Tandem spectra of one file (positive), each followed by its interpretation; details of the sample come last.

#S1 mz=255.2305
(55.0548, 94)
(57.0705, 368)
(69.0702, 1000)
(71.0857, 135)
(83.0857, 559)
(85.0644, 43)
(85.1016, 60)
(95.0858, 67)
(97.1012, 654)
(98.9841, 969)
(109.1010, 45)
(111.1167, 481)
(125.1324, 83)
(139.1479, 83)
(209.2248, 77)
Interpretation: Composition C16H31O2+; not identified further. It comes off at 23.2 min.
Peak formulas, by exact mass: m/z 139.1479 C10H19+; m/z 125.1324 C9H17+; m/z 111.1167 C8H15+; m/z 109.1010 C8H13+; m/z 97.1012 C7H13+; m/z 95.0858 C7H11+; m/z 85.1016 C6H13+; m/z 85.0644 C5H9O+; m/z 83.0857 C6H11+; m/z 71.0857 C5H11+; m/z 69.0702 C5H9+; m/z 57.0705 C4H9+; m/z 55.0548 C4H7+

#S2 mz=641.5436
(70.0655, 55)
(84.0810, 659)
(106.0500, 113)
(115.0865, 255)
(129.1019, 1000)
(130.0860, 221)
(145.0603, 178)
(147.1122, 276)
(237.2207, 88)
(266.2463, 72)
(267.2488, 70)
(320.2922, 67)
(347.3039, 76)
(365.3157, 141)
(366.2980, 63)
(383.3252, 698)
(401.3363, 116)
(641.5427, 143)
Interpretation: Ion C37H73N2O6+, likely [M+H]+ of C37H72N2O6; structure open. Class: Carboxylic acids and derivatives. It comes off at 22.9 min.
Peak formulas, by exact mass: m/z 641.5427 C37H73N2O6+ (precursor); m/z 401.3363 C22H45N2O4+; m/z 383.3252 C22H43N2O3+; m/z 365.3157 C22H41N2O2+; m/z 347.3039 C22H39N2O+; m/z 266.2463 C17H32NO+; m/z 237.2207 C16H29O+; m/z 147.1122 C6H15N2O2+; m/z 145.0603 C5H9N2O3+; m/z 130.0860 C6H12NO2+; m/z 129.1019 C6H13N2O+; m/z 115.0865 C5H11N2O+; m/z 106.0500 C3H8NO3+; m/z 84.0810 C5H10N+; m/z 70.0655 C4H8N+

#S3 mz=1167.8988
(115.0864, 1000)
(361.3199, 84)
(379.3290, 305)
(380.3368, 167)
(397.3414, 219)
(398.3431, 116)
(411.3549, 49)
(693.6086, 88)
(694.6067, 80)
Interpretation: No confident match or formula. It comes off at 22.8 min.

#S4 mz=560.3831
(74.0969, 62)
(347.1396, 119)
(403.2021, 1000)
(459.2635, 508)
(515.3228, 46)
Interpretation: Unassigned. It comes off at 23.5 min.

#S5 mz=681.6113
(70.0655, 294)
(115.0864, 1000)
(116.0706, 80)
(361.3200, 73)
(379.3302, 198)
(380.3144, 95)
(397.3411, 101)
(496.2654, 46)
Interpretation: Ion C41H81N2O5+, likely [M+H]+ of C41H80N2O5; structure open. Class: Carboxylic acids and derivatives. It comes off at 23.1 min.
Peak formulas, by exact mass: m/z 397.3411 C23H45N2O3+; m/z 380.3144 C23H42NO3+; m/z 379.3302 C23H43N2O2+; m/z 361.3200 C23H41N2O+; m/z 116.0706 C5H10NO2+; m/z 115.0864 C5H11N2O+; m/z 70.0655 C4H8N+
Candidates for C41H80N2O5 [M+H]+, with the chance of each: CCCCCCCCCCCCCCCCCC(=O)OC(CCCCCCCCCCCCCCC)CC(=O)NC(CCCN)C(=O)O (0.43); CCCCCCCCCCCCCCCCCC(=O)OC(CCCCCCCCC)CCCCCCCC(=O)NC(CCCN)C(=O)O (0.06); something else (0.51)

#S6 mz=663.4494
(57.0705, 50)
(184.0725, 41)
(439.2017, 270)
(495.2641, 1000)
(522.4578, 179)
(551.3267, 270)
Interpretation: Tentative: Tris(2,4-di-tert-butylphenyl)phosphate (C42H63O4P, [M+H]+), CC(C)(C)c1ccc(OP(=O)(Oc2ccc(C(C)(C)C)cc2C(C)(C)C)Oc2ccc(C(C)(C)C)cc2C(C)(C)C)c(C(C)(C)C)c1, or a close isomer. It comes off at 23.8 min.
Peak formulas, by exact mass: m/z 551.3267 C34H48O4P+; m/z 495.2641 C30H40O4P+; m/z 439.2017 C26H32O4P+

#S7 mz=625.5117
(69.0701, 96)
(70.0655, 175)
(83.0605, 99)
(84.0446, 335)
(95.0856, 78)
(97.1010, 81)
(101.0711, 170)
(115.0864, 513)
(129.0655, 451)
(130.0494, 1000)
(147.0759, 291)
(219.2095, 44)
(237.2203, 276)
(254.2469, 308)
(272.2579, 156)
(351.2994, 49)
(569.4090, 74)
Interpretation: Ion C36H69N2O6+, likely [M+H]+ of C36H68N2O6; structure open. It comes off at 23.3 min.
Peak formulas, by exact mass: m/z 351.2994 C21H39N2O2+; m/z 272.2579 C16H34NO2+; m/z 254.2469 C16H32NO+; m/z 237.2203 C16H29O+; m/z 219.2095 C16H27+; m/z 147.0759 C5H11N2O3+; m/z 130.0494 C5H8NO3+; m/z 129.0655 C5H9N2O2+; m/z 115.0864 C5H11N2O+; m/z 101.0711 C4H9N2O+; m/z 97.1010 C7H13+; m/z 95.0856 C7H11+; m/z 84.0446 C4H6NO+; m/z 83.0605 C4H7N2+; m/z 70.0655 C4H8N+; m/z 69.0701 C5H9+
Candidates for C36H68N2O6 [M+H]+, with the chance of each: CC(C)CCCCCCCCCCCC(=O)OC(CCCCCCCCCCC(C)C)CC(=O)NC(CCC(N)=O)C(=O)O (in silico) (0.11); CCCCCCCCCCCCCC(CC(=O)NC(CCC(N)=O)C(=O)O)OC(=O)CCCCCCCCCCCC(C)C (in silico) (0.04); something else (0.85)

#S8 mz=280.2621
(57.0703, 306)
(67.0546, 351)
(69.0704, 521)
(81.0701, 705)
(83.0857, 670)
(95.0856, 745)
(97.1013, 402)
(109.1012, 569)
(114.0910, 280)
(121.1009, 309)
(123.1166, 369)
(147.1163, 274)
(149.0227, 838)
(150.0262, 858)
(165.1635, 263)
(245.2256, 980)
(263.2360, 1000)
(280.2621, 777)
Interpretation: Composition C18H34NO+; not identified further. May be an in-source fragment. It comes off at 23.0 min.
Peak formulas, by exact mass: m/z 280.2621 C18H34NO+ (precursor); m/z 263.2360 C18H31O+ (NH3 lost); m/z 245.2256 C18H29+ (H2O + NH3 lost); m/z 165.1635 C12H21+; m/z 147.1163 C11H15+; m/z 123.1166 C9H15+; m/z 121.1009 C9H13+; m/z 114.0910 C6H12NO+; m/z 109.1012 C8H13+; m/z 97.1013 C7H13+; m/z 95.0856 C7H11+; m/z 83.0857 C6H11+; m/z 81.0701 C6H9+; m/z 69.0704 C5H9+; m/z 67.0546 C5H7+; m/z 57.0703 C4H9+

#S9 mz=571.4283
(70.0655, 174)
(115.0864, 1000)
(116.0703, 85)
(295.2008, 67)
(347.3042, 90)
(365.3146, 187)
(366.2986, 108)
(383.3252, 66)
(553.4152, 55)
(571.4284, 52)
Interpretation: Ion C31H59N2O7+, likely [M+H]+ of C31H58N2O7; structure open. Class: Carboxylic acids and derivatives. It comes off at 24.1 min.
Peak formulas, by exact mass: m/z 571.4284 C31H59N2O7+ (precursor); m/z 383.3252 C22H43N2O3+; m/z 366.2986 C22H40NO3+; m/z 365.3146 C22H41N2O2+; m/z 347.3042 C22H39N2O+; m/z 295.2008 C16H27N2O3+; m/z 116.0703 C5H10NO2+; m/z 115.0864 C5H11N2O+; m/z 70.0655 C4H8N+

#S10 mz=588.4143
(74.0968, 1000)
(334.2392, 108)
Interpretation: Unknown. It comes off at 23.5 min.

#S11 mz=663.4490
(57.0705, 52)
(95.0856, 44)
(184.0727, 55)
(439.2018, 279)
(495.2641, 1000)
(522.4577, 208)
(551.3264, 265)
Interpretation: Formula C42H63O4P, ion [M+H]+. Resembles Tris(2,4-di-tert-butylphenyl)phosphate (CC(C)(C)c1ccc(OP(=O)(Oc2ccc(C(C)(C)C)cc2C(C)(C)C)Oc2ccc(C(C)(C)C)cc2C(C)(C)C)c(C(C)(C)C)c1) but not peak for peak; possibly an isomer. Class: Organic phosphoric acids and derivatives. It comes off at 23.3 min.
Peak formulas, by exact mass: m/z 551.3264 C34H48O4P+; m/z 495.2641 C30H40O4P+; m/z 439.2018 C26H32O4P+

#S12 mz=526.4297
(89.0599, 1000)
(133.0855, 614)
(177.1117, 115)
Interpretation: Ion C27H60NO8+, likely [M+NH4]+ of C27H56O8; structure open. Class: Organooxygen compounds. It comes off at 23.4 min.
Candidates for C27H56O8 [M+NH4]+, with the chance of each: CCCCCCCCCCCCCOCCOCCOCCOCCOCCOCCOCCO (0.19); CCCCCCCCCCCC(C)OCCOCCOCCOCCOCCOCCOCCO (in silico) (0.10); something else (0.71)

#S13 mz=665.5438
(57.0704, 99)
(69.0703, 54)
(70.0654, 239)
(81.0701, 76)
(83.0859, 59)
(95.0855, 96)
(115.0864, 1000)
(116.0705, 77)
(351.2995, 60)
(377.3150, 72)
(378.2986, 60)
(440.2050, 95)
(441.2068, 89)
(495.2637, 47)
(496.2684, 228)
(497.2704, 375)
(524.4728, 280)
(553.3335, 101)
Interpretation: Ion C39H73N2O6+, likely [M+H]+ of C39H72N2O6; structure open. It comes off at 22.6 min.
Peak formulas, by exact mass: m/z 378.2986 C23H40NO3+; m/z 377.3150 C23H41N2O2+; m/z 351.2995 C21H39N2O2+; m/z 116.0705 C5H10NO2+; m/z 115.0864 C5H11N2O+; m/z 95.0855 C7H11+; m/z 83.0859 C6H11+; m/z 81.0701 C6H9+; m/z 70.0654 C4H8N+; m/z 69.0703 C5H9+; m/z 57.0704 C4H9+

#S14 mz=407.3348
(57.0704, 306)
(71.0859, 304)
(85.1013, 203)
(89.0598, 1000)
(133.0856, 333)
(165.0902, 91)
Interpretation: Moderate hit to Laureth-5, C(COCCOCCO)OCCOCCOCCCCCCCCCCCC; C22H46O6 as [M+H]+. The formula is firmer than the structure. The spectrum does not place double bonds or branches. It comes off at 22.8 min.
Peak formulas, by exact mass: m/z 85.1013 C6H13+; m/z 71.0859 C5H11+; m/z 57.0704 C4H9+

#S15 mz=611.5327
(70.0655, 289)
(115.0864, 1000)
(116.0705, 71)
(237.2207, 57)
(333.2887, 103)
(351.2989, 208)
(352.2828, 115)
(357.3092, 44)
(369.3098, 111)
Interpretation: Level 3: related to the [M+H]+ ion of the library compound, CCCCCCCCCCCCCCC(=O)OC(CCCCCCC)CCCCCCC(=O)NC(CCCN)C(=O)O, with +CH2 (+14.0157 Da). Ion C36H71N2O5+, neutral C36H70N2O5. Suggests one more CH2 (methylated form or homolog). The scaffold is a hypothesis. It comes off at 22.6 min.
Peak formulas, by exact mass: m/z 369.3098 C21H41N2O3+; m/z 357.3092 C20H41N2O3+; m/z 352.2828 C21H38NO3+; m/z 351.2989 C21H39N2O2+; m/z 333.2887 C21H37N2O+; m/z 237.2207 C16H29O+; m/z 116.0705 C5H10NO2+; m/z 115.0864 C5H11N2O+; m/z 70.0655 C4H8N+

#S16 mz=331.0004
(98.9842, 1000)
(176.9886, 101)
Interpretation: No confident match or formula. It comes off at 23.9 min.

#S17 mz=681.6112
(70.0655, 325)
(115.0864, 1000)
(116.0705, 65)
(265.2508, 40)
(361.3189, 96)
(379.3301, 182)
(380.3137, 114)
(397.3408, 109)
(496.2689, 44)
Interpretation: Ion C41H81N2O5+, likely [M+H]+ of C41H80N2O5; structure open. Class: Carboxylic acids and derivatives. It comes off at 23.4 min.
Peak formulas, by exact mass: m/z 397.3408 C23H45N2O3+; m/z 380.3137 C23H42NO3+; m/z 379.3301 C23H43N2O2+; m/z 116.0705 C5H10NO2+; m/z 115.0864 C5H11N2O+; m/z 70.0655 C4H8N+
Candidates for C41H80N2O5 [M+H]+, with the chance of each: CCCCCCCCCCCCCCCCCC(=O)OC(CCCCCCCCCCCCCCC)CC(=O)NC(CCCN)C(=O)O (0.43); CCCCCCCCCCCCCCCCCC(=O)OC(CCCCCCCCC)CCCCCCCC(=O)NC(CCCN)C(=O)O (0.06); something else (0.51)

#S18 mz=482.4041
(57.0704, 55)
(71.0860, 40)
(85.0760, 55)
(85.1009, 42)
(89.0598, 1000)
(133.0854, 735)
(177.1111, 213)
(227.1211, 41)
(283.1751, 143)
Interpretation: Ion C25H56NO7+, likely [M+NH4]+ of C25H52O7; structure open. Class: Organooxygen compounds. It comes off at 23.5 min.
Peak formulas, by exact mass: m/z 283.1751 C12H27O7+; m/z 85.1009 C6H13+; m/z 71.0860 C5H11+; m/z 57.0704 C4H9+
Candidates for C25H52O7 [M+NH4]+, with the chance of each: CCCCCCCCCCCCCOCCOCCOCCOCCOCCOCCO (0.30); CC(C)CCCCCCCCCCOCCOCCOCCOCCOCCOCCO (0.09); something else (0.61)

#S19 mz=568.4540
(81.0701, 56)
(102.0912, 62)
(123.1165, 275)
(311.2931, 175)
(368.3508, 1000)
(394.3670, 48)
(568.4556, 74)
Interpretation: Composition C33H62NO6+; not identified further. Class: Fatty Acyls. It comes off at 23.2 min.
Peak formulas, by exact mass: m/z 568.4556 C33H62NO6+ (precursor); m/z 394.3670 C25H48NO2+; m/z 368.3508 C23H46NO2+; m/z 311.2931 C20H39O2+; m/z 123.1165 C9H15+; m/z 102.0912 C5H12NO+; m/z 81.0701 C6H9+

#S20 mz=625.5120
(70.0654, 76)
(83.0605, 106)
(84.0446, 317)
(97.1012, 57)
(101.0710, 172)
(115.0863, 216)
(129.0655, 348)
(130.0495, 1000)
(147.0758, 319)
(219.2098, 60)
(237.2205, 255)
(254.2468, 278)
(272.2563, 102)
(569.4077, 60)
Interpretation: Ion C36H69N2O6+, likely [M+H]+ of C36H68N2O6; structure open. Class: Carboxylic acids and derivatives. It comes off at 23.9 min.
Peak formulas, by exact mass: m/z 254.2468 C16H32NO+; m/z 237.2205 C16H29O+; m/z 219.2098 C16H27+; m/z 147.0758 C5H11N2O3+; m/z 130.0495 C5H8NO3+; m/z 129.0655 C5H9N2O2+; m/z 115.0863 C5H11N2O+; m/z 101.0710 C4H9N2O+; m/z 97.1012 C7H13+; m/z 84.0446 C4H6NO+; m/z 83.0605 C4H7N2+; m/z 70.0654 C4H8N+
Candidates for C36H68N2O6 [M+H]+, with the chance of each: CC(C)CCCCCCCCCCCC(=O)OC(CCCCCCCCCCC(C)C)CC(=O)NC(CCC(N)=O)C(=O)O (in silico) (0.11); CCCCCCCCCCCCCC(CC(=O)NC(CCC(N)=O)C(=O)O)OC(=O)CCCCCCCCCCCC(C)C (in silico) (0.04); something else (0.85)

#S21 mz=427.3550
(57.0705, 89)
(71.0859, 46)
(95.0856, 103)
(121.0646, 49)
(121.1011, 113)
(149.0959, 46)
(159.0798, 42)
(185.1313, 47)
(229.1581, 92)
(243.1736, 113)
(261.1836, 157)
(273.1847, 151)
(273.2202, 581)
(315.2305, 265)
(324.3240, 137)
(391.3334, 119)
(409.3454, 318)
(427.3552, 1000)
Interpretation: Composition C29H47O2+; not identified further. It comes off at 22.6 min.
Peak formulas, by exact mass: m/z 427.3552 C29H47O2+ (precursor); m/z 409.3454 C29H45O+ (H2O lost); m/z 315.2305 C21H31O2+; m/z 273.2202 C19H29O+; m/z 273.1847 C18H25O2+; m/z 261.1836 C17H25O2+; m/z 243.1736 C17H23O+; m/z 229.1581 C16H21O+; m/z 185.1313 C14H17+; m/z 159.0798 C11H11O+; m/z 149.0959 C10H13O+; m/z 121.1011 C9H13+; m/z 121.0646 C8H9O+; m/z 95.0856 C7H11+; m/z 71.0859 C5H11+; m/z 57.0705 C4H9+

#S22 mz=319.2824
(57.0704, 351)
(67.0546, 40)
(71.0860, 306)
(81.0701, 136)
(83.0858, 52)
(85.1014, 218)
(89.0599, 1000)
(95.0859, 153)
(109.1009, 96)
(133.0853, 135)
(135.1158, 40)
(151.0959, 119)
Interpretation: [M+H]+, C18H38O4, CCCCCCCCCCCCOCCOCCOCCO, Triethylene Glycol Monododecyl Ether [level 2] Chain, branch and double-bond positions are not determined. It comes off at 22.9 min.
Peak formulas, by exact mass: m/z 151.0959 C6H15O4+; m/z 85.1014 C6H13+; m/z 71.0860 C5H11+; m/z 57.0704 C4H9+

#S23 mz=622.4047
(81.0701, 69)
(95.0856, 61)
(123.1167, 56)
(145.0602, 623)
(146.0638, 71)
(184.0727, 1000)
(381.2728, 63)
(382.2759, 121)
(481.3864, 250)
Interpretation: Composition C31H61NO9P+; not identified further. It comes off at 23.2 min.
Peak formulas, by exact mass: m/z 481.3864 C29H53O5+; m/z 184.0727 C5H15NO4P+; m/z 123.1167 C9H15+; m/z 95.0856 C7H11+; m/z 81.0701 C6H9+

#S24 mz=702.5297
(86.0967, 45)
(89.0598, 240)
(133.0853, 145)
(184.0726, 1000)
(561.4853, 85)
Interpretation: Unknown. It comes off at 22.8 min.

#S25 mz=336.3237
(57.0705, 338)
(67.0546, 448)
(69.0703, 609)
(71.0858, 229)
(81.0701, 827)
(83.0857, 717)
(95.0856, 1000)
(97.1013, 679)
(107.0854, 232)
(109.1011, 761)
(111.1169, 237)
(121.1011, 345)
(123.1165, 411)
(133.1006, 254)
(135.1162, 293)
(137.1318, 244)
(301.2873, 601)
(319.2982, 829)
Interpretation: Ion C22H42NO+, likely [M+H]+ of C22H41NO; structure open. It comes off at 23.0 min.
Peak formulas, by exact mass: m/z 319.2982 C22H39O+ (NH3 lost); m/z 301.2873 C22H37+ (H2O + NH3 lost); m/z 137.1318 C10H17+; m/z 135.1162 C10H15+; m/z 133.1006 C10H13+; m/z 123.1165 C9H15+; m/z 121.1011 C9H13+; m/z 111.1169 C8H15+; m/z 109.1011 C8H13+; m/z 107.0854 C8H11+; m/z 97.1013 C7H13+; m/z 95.0856 C7H11+; m/z 83.0857 C6H11+; m/z 81.0701 C6H9+; m/z 71.0858 C5H11+; m/z 69.0703 C5H9+; m/z 67.0546 C5H7+; m/z 57.0705 C4H9+

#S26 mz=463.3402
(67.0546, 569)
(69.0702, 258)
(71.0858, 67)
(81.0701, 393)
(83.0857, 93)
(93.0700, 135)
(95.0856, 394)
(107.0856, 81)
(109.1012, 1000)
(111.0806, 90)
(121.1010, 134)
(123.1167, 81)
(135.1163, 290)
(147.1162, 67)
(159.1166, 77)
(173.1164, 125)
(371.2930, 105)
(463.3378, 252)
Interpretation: Composition C28H47O5+; not identified further. It comes off at 24.2 min.
Peak formulas, by exact mass: m/z 463.3378 C28H47O5+ (precursor); m/z 371.2930 C25H39O2+ (C3H8O3 lost); m/z 173.1164 C9H17O3+; m/z 159.1166 C12H15+; m/z 147.1162 C11H15+; m/z 135.1163 C10H15+; m/z 123.1167 C9H15+; m/z 121.1010 C9H13+; m/z 111.0806 C7H11O+; m/z 109.1012 C8H13+; m/z 107.0856 C8H11+; m/z 95.0856 C7H11+; m/z 93.0700 C7H9+; m/z 83.0857 C6H11+; m/z 81.0701 C6H9+; m/z 71.0858 C5H11+; m/z 69.0702 C5H9+; m/z 67.0546 C5H7+

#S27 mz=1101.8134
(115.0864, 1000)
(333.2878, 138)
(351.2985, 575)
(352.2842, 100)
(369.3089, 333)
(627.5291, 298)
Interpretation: Not annotated. It comes off at 22.9 min.

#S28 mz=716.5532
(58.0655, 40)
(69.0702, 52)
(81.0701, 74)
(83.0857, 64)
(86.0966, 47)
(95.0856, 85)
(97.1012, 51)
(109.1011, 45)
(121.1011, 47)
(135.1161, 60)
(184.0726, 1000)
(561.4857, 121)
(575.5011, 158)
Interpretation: [M+H]+ of PC O-32:2, C40H78NO7P (rule-based lipid annotation). Only the total of carbons and double bonds is known. It comes off at 23.3 min.
Peak formulas, by exact mass: m/z 575.5011 C37H67O4+; m/z 561.4857 C36H65O4+; m/z 184.0726 C5H15NO4P+; m/z 135.1161 C10H15+; m/z 121.1011 C9H13+; m/z 109.1011 C8H13+; m/z 97.1012 C7H13+; m/z 95.0856 C7H11+; m/z 86.0966 C5H12N+; m/z 83.0857 C6H11+; m/z 81.0701 C6H9+; m/z 69.0702 C5H9+; m/z 58.0655 C3H8N+

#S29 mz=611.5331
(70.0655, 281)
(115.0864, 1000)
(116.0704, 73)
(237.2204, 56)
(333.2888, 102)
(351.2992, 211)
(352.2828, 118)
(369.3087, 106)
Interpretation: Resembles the [M+H]+ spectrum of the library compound (CCCCCCCCCCCCCCC(=O)OC(CCCCCCC)CCCCCCC(=O)NC(CCCN)C(=O)O, m/z 597.5201); the precursor differs by +CH2. That gives C36H70N2O5 ([M+H]+). Suggests one more CH2 (methylated form or homolog). Treat the relationship as a lead only. It comes off at 23.0 min.
Peak formulas, by exact mass: m/z 352.2828 C21H38NO3+; m/z 351.2992 C21H39N2O2+; m/z 333.2888 C21H37N2O+; m/z 237.2204 C16H29O+; m/z 116.0704 C5H10NO2+; m/z 115.0864 C5H11N2O+; m/z 70.0655 C4H8N+

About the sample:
Species: Erythrobacter vulgaris
Acquired on: Q Exactive Plus
Preparation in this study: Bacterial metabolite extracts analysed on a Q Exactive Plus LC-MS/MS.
Setting: Wadden Sea isolate
Material: bacterial metabolite extract
Data set: microbeMASST submission MPI Bremen
MassIVE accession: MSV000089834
